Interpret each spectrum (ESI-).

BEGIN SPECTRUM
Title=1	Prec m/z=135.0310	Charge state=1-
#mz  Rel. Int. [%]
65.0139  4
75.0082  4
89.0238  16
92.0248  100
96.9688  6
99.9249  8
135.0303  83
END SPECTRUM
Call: Ion formula C5H3N4O-; adduct and structure open. Confidence 0.99. Retention time: 167 s. Collision energy 35.

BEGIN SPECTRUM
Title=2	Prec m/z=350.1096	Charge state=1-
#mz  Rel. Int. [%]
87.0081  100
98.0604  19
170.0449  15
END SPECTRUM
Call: Ion formula C13H20NO10-; adduct and structure open. Likely class: Organooxygen compounds. Confidence 1.00. Retention time: 175 s. Collision energy 35.

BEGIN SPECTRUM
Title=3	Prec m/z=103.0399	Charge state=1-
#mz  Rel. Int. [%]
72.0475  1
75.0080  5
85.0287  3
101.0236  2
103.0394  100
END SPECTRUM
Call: Ion C4H7O3-, likely [M-H]- of C4H8O3; structure open. Confidence 0.98. Retention time: 177 s. Collision energy 35.
Chance of each structure for C4H8O3 [M-H]-: 0.39 Ethoxyacetic acid, CCOCC(=O)O; 0.20 but-1-ene-1,1,2-triol, CCC(O)=C(O)O; 0.12 4-Hydroxybutyric acid, O=C(O)CCCO; 0.09 1,3-Dihydroxybutan-2-one, CC(O)C(=O)CO; 0.20 none of these

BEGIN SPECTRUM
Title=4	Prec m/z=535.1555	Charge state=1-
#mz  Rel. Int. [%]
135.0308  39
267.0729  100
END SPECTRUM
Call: Ion formula C20H23N8O10-; adduct and structure open. Likely class: Purine nucleosides. Confidence 0.99. Retention time: 238 s. Collision energy 35.

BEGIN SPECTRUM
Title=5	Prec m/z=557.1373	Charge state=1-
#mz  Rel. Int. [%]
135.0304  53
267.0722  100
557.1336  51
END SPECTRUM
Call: Ion formula C20H22N8NaO10-; adduct and structure open. Another ion of the same compound would help confirm this. Confidence 0.97. Retention time: 239 s. Collision energy 35.

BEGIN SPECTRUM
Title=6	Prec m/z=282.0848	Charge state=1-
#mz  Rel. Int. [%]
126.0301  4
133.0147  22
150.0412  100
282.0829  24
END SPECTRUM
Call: [M-H]- of Guanosine (C10H13N5O5); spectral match. N=c1nc(O)c2ncn(C3OC(CO)C(O)C3O)c2[nH]1. Belongs to Purine nucleosides. Retention time: 240 s. Collision energy 35.

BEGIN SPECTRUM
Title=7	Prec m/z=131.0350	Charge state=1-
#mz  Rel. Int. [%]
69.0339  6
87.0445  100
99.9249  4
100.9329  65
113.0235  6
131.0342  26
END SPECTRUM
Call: Ion formula C5H7O4-; adduct and structure open. Likely class: Fatty Acyls. Confidence 1.00. Retention time: 244 s. Collision energy 35.

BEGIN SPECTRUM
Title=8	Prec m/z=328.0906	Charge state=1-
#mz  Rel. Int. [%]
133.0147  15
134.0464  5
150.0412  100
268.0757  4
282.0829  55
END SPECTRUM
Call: Ion formula C11H14N5O7-; adduct and structure open. Likely class: Purine nucleosides. Confidence 1.00. Retention time: 245 s. Collision energy 35.

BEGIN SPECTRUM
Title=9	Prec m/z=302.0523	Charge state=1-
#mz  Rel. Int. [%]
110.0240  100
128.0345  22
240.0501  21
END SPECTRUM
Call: Ion C11H12NO9-, likely [M-H]- of C11H13NO9; structure open. Likely class: Carboxylic acids and derivatives. Confidence 0.98. Retention time: 245 s. Collision energy 35.
Chance of each structure for C11H13NO9 [M-H]-: 0.12 O=C(O)CCC(C(=O)O)N1C(=O)CC(O)(CC(=O)O)C1=O; 0.11 O=C(O)C=C(CC(=O)NC(CCC(=O)O)C(=O)O)C(=O)O (in silico); 0.77 none of these

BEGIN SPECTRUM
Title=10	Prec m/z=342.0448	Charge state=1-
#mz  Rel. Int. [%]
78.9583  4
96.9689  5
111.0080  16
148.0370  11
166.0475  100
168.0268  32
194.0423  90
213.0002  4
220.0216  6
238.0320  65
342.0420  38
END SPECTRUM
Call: Ion C11H13NNaO10-, likely [M+Na-2H]- of C11H15NO10; structure open. Likely class: Carboxylic acids and derivatives. Another ion of the same compound would help confirm this. Confidence 0.93. Retention time: 249 s. Collision energy 35.

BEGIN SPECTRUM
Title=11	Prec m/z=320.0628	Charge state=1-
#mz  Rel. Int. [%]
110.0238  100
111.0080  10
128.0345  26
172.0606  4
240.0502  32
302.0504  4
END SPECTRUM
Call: Ion C11H14NO10-, likely [M-H]- of C11H15NO10; structure open. Likely class: Carboxylic acids and derivatives. Confidence 1.00. Retention time: 250 s. Collision energy 35.
Chance of each structure for C11H15NO10 [M-H]-: 0.47 O=C(O)CCC(NC(=O)CC(O)(CC(=O)O)C(=O)O)C(=O)O; 0.30 O=C(O)CCC(NC(=O)C(O)(CC(=O)O)CC(=O)O)C(=O)O; 0.23 none of these

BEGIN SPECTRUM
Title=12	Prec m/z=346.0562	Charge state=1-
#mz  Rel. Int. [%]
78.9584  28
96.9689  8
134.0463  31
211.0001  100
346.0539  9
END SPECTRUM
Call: Ion formula C10H13N5O7P-; adduct and structure open. Likely class: Purine nucleotides. Confidence 1.00. Retention time: 259 s. Collision energy 35.

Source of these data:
Organism or sample type: Homo sapiens
MS platform: Thermo Fusion Tribrid Orbitrap
Preparation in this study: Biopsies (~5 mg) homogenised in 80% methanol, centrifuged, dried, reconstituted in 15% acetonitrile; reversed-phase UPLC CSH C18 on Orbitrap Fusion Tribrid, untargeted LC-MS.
Run details: treatment: none (non-IBD control); clinical group: non-IBD control; material: colon biopsy; chromatography: Reversed phase; ACQUITY UPLC CSH C18 (100 x 1 mm, 1.7 um); sample source: Biopsy
Dataset: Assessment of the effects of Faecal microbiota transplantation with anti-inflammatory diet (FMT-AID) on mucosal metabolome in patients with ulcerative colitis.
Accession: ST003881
